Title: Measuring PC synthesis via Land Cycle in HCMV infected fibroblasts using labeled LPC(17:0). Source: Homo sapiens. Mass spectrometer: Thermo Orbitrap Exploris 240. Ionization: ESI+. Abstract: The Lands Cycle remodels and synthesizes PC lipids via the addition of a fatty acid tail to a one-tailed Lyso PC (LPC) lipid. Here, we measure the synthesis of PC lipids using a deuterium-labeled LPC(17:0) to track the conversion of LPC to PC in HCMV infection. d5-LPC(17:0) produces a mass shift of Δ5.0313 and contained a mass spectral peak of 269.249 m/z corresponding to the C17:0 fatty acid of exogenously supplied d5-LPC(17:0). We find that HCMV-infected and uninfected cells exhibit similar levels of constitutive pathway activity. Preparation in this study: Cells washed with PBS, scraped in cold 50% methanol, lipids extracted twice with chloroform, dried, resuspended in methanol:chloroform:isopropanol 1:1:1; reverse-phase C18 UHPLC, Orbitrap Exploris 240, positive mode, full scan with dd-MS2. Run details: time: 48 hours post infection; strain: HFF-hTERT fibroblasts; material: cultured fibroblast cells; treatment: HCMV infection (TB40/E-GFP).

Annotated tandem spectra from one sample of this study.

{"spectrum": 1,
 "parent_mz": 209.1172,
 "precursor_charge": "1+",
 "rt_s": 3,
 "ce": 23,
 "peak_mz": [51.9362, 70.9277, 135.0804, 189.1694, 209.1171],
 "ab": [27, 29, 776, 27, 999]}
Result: Composition C12H17O3+; not identified further.

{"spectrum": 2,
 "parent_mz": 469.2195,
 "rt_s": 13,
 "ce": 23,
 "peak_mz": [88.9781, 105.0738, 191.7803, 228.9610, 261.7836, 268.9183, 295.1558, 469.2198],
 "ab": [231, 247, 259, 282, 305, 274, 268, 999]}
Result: Unknown.

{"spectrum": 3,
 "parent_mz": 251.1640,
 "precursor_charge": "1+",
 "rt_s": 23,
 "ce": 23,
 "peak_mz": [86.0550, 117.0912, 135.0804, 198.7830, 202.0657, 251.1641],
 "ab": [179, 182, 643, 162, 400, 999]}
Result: Main product ions: 135.0804 C9H11O+, 117.0912 C6H13O2+. Composition C15H23O3+; not identified further.

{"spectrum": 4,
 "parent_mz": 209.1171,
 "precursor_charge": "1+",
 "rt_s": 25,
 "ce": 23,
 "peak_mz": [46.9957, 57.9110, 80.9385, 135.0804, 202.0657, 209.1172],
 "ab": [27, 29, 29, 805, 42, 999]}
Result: Composition C12H17O3+; not identified further.

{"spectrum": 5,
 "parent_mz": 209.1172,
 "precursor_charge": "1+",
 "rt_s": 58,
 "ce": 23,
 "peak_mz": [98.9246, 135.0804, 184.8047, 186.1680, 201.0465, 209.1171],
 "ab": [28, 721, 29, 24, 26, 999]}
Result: Composition C12H17O3+; not identified further.

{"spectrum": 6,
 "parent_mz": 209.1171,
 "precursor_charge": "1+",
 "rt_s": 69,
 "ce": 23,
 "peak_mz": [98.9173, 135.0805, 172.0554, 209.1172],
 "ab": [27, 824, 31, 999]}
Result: Composition C12H17O3+; not identified further.
Structure candidates for C12H16O3 [M+H]+, most likely first: 0.10 ethyl 2-(4-methoxyphenyl)propanoate, CCOC(=O)C(C)c1ccc(OC)cc1; 0.90 none of these

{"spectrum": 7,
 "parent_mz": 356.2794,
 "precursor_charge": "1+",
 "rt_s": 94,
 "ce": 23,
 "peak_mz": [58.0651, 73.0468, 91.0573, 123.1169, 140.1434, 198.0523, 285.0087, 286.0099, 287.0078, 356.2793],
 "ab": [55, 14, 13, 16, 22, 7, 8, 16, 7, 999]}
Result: Fragment formulas: 140.1434 C9H18N+, 123.1169 C9H15+, 58.0651 C3H8N+. Likely formula C20H37NO4 ([M+H]+, ion C20H38NO4+).

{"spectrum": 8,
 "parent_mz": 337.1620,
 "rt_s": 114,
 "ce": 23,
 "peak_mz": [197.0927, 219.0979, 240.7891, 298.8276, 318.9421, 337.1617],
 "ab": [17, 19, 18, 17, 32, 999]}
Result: No confident match or formula.

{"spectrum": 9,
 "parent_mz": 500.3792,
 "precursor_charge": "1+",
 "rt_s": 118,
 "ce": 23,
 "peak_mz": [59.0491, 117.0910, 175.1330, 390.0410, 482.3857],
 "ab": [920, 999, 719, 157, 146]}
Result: Best structure, with high confidence: PPG (8), CC(O)COC(C)COC(C)COC(C)COC(C)COC(C)COC(C)COC(C)CO (C24H50O9, [M+NH4]+).
Structure candidates for C24H50O9 [M+NH4]+, most likely first: 0.94 PPG (8), CC(O)COC(C)COC(C)COC(C)COC(C)COC(C)COC(C)COC(C)CO; 0.06 none of these

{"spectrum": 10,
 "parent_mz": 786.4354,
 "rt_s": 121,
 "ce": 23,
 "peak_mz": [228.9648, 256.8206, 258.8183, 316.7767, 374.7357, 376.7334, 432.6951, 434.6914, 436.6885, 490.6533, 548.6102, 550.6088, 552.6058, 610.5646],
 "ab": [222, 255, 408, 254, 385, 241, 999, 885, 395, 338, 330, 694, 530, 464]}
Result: Unknown.

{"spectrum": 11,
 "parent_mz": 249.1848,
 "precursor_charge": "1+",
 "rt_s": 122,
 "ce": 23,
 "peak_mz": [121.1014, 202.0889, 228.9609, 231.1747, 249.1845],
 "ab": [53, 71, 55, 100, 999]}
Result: Peaks explained: 231.1747 C16H23O+, 121.1014 C9H13+. Composition C16H25O2+; not identified further.
Structure candidates for C16H24O2 [M+H]+, most likely first: 0.28 6,8-dimethyl-1-oxacyclopentadeca-3,9,11-trien-2-one, CC1C=CC=CCCCOC(=O)C=CCC(C)C1; 0.08 2,4,6-tri(propan-2-yl)benzoic acid, CC(C)c1cc(C(C)C)c(C(=O)O)c(C(C)C)c1; 0.64 none of these

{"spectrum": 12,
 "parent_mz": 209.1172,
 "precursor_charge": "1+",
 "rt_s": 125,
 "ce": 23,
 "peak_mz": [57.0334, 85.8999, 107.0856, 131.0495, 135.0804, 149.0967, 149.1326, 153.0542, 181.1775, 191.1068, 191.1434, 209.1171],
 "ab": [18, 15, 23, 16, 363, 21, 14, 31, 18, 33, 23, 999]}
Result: Main product ions: 191.1068 C12H15O2+, 153.0542 C8H9O3+, 135.0804 C9H11O+, 107.0856 C8H11+. Composition C12H17O3+; not identified further.

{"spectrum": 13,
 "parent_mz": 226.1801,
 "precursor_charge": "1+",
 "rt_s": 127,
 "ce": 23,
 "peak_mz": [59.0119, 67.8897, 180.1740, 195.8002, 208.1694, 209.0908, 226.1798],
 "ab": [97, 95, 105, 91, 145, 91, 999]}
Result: Main product ions: 208.1694 C13H22NO+, 180.1740 C12H22N+, 59.0119 C2H3O2+. Composition C13H24NO2+; not identified further.

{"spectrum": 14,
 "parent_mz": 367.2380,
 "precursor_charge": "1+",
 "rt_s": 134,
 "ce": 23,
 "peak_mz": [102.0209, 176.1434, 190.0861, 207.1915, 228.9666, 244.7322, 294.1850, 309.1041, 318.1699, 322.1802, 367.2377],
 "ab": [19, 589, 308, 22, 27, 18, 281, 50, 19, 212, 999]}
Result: Assigned ions: 322.1802 C21H24NO2+, 294.1850 C20H24NO+, 190.0861 C11H12NO2+, 176.1434 C12H18N+. Best structure, with high confidence: 2-Benzyl-2-dimethylamino-1-(4-morpholinophenyl)-1-butanone, CCC(Cc1ccccc1)(C(=O)c1ccc(N2CCOCC2)cc1)N(C)C (C23H30N2O2, [M+H]+).
Structure candidates for C23H30N2O2 [M+H]+, most likely first: 0.93 2-Benzyl-2-dimethylamino-1-(4-morpholinophenyl)-1-butanone, CCC(Cc1ccccc1)(C(=O)c1ccc(N2CCOCC2)cc1)N(C)C; 0.07 none of these

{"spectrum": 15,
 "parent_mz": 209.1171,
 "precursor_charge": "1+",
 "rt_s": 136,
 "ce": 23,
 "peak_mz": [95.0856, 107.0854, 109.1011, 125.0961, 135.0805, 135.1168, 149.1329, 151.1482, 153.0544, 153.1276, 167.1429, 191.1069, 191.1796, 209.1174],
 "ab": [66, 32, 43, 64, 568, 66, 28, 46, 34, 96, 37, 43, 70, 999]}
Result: Fragments: 153.1276 C10H17O+, 135.1168 C10H15+, 135.0805 C9H11O+. Composition C12H17O3+; not identified further.

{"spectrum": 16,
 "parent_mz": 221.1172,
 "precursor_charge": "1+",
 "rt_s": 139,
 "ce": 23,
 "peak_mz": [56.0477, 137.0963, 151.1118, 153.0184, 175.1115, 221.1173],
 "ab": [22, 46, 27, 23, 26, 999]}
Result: Main product ions: 175.1115 C12H15O+, 151.1118 C10H15O+, 137.0963 C9H13O+. Composition C13H17O3+; not identified further.

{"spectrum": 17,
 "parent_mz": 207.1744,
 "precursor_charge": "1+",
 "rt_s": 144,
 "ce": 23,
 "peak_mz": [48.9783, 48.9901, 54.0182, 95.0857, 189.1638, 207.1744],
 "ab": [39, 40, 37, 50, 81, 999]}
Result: Peaks explained: 189.1638 C14H21+, 95.0857 C7H11+. Composition C14H23O+; not identified further.
Structure candidates for C14H22O [M+H]+, most likely first: 0.15 5-methylspiro[oxolane-2,8'-tricyclo[5.2.1.02,6]decane], CC1CCC2(CC3CC2C2CCCC32)O1; 0.07 3,10,10-trimethyl-11-oxatricyclo[7.2.1.01,6]dodec-2-ene, CC1=CC23CC(CCC2CC1)C(C)(C)O3; 0.78 none of these

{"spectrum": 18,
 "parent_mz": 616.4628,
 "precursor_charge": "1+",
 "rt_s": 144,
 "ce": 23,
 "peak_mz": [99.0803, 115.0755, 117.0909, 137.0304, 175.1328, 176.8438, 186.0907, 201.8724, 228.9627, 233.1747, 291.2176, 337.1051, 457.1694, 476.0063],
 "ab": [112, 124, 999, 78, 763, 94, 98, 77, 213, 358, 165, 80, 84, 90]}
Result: Peaks explained: 233.1747 C12H25O4+, 186.0907 C12H12NO+, 175.1328 C9H19O3+, 117.0909 C6H13O2+, 115.0755 C6H11O2+, 99.0803 C6H11O+. PPG (10), CC(O)COC(C)COC(C)COC(C)COC(C)COC(C)COC(C)COC(C)COC(C)COC(C)CO or a close isomer (C30H62O11, [M+NH4]+).
Structure candidates for C30H62O11 [M+NH4]+, most likely first: 0.46 PPG (10), CC(O)COC(C)COC(C)COC(C)COC(C)COC(C)COC(C)COC(C)COC(C)COC(C)CO; 0.10 CC(O)COC(C)COC(C)COC(C)COC(C)COCC(C)OCC(C)OCC(C)OCC(C)OCC(C)O; 0.44 none of these

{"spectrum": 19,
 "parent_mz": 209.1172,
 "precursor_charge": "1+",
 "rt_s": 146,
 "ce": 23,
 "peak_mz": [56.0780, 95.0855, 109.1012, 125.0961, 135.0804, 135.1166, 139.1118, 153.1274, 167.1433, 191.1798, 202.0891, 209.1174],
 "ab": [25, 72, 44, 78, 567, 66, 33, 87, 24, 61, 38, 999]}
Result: Main product ions: 153.1274 C10H17O+, 135.1166 C10H15+, 135.0804 C9H11O+, 125.0961 C8H13O+, 109.1012 C8H13+, 95.0855 C7H11+. Composition C12H17O3+; not identified further.

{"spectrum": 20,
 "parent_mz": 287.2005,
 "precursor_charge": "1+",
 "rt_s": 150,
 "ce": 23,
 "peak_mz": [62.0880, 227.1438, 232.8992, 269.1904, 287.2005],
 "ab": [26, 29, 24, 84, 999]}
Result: Main product ions: 269.1904 C19H25O+, 227.1438 C16H19O+. Composition C19H27O2+; not identified further.
Structure candidates for C19H26O2 [M+H]+, most likely first: 0.10 CC12CCC3C(C(=O)C=C4CCCCC43C)C1CCC2=O; 0.05 1 androstenedione, CC12CCC3C(CCC4CC(=O)C=CC43C)C1CCC2=O; 0.05 CC12CCC3C(CCC45CC(=O)CCC34C5)C1CCC2=O; 0.80 none of these

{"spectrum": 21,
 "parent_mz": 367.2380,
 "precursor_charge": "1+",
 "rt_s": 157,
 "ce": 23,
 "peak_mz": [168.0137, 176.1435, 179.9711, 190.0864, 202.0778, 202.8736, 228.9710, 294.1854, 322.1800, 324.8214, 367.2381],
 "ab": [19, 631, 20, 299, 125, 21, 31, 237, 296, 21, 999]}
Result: The precursor loses C2H7N (dimethylamine or ethylamine) to 322.1800. Putatively 2-Benzyl-2-dimethylamino-1-(4-morpholinophenyl)-1-butanone (C23H30N2O2, [M+H]+): O=C(c1ccc(N2CCOCC2)cc1)C(CC)(Cc1ccccc1)N(C)C

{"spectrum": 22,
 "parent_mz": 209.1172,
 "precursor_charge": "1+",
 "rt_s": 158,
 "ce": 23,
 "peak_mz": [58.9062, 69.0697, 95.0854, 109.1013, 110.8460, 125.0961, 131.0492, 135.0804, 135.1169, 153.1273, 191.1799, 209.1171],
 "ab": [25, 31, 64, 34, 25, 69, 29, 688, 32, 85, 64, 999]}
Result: Fragment formulas: 153.1273 C10H17O+, 135.0804 C9H11O+, 125.0961 C8H13O+, 95.0854 C7H11+. Composition C12H17O3+; not identified further.

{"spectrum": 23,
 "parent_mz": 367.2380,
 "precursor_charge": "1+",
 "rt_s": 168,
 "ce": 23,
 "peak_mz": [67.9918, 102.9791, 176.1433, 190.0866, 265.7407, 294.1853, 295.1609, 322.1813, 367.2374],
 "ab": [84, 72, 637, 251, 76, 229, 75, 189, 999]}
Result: Best structure, with high confidence: 2-Benzyl-2-dimethylamino-1-(4-morpholinophenyl)-1-butanone, CCC(Cc1ccccc1)(C(=O)c1ccc(N2CCOCC2)cc1)N(C)C (C23H30N2O2, [M+H]+).
Structure candidates for C23H30N2O2 [M+H]+, most likely first: 0.92 2-Benzyl-2-dimethylamino-1-(4-morpholinophenyl)-1-butanone, CCC(Cc1ccccc1)(C(=O)c1ccc(N2CCOCC2)cc1)N(C)C; 0.08 none of these

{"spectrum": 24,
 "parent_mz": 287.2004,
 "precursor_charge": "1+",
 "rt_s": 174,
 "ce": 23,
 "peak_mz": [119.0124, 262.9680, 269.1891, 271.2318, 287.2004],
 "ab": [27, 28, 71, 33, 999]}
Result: Composition C19H27O2+; not identified further.
Structure candidates for C19H26O2 [M+H]+, most likely first: 0.07 CC12CCC3C(=CCC4CC(=O)CCC43C)C1CCC2=O; 0.04 androst-5-ene-3,17-dione, CC12CCC3C(CC=C4CC(=O)CCC43C)C1CCC2=O; 0.04 CC12CCC3=C(CCC4(C)C(=O)CCC34)C1CCC(=O)C2; 0.85 none of these

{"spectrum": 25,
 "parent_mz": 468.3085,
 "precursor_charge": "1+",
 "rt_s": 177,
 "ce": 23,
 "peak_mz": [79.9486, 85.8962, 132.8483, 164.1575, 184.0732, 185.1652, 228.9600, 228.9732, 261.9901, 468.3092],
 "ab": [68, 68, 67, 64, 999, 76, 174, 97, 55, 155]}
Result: Composition C22H47NO7P+; not identified further.

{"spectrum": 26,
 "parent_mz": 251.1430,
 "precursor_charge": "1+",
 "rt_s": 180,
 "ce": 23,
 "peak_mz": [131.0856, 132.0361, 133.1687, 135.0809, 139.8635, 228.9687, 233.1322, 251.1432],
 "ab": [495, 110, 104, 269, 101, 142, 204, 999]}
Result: Assigned ions: 233.1322 C18H17+, 135.0809 C9H11O+, 131.0856 C10H11+. Composition C18H19O+; not identified further.

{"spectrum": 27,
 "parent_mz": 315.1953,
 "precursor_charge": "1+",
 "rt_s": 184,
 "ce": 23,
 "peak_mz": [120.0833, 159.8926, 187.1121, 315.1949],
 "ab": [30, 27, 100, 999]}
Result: Composition C20H27O3+; not identified further.
Structure candidates for C20H26O3 [M+H]+, most likely first: 0.23 CC(C)c1ccc2c(c1)C(=O)CC1C(C)(C(=O)O)CCCC21C; 0.06 CCC1(CC=C2CCCc3cc(OC)ccc32)C(=O)CCC1O; 0.71 none of these

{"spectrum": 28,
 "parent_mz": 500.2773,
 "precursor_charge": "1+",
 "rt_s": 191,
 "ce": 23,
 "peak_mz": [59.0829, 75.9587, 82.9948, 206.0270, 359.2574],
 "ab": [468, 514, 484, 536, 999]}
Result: lysophosphatidylethanolamine; LPE 20:5; C25H42NO7P; [M+H]+.

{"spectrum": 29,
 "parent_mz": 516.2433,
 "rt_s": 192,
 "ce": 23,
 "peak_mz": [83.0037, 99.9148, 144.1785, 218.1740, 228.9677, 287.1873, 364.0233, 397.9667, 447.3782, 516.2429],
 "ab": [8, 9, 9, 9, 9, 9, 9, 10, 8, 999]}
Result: No annotation.

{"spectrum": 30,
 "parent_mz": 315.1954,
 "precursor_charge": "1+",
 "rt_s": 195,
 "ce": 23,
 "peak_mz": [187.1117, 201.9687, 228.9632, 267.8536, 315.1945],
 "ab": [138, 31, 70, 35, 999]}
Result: Composition C20H27O3+; not identified further.
Structure candidates for C20H26O3 [M+H]+, most likely first: 0.29 CC(C)c1ccc2c(c1)C(=O)CC1C(C)(C(=O)O)CCCC21C; 0.05 CCC1(CC=C2CCCc3cc(OC)ccc32)C(=O)CCC1O; 0.66 none of these
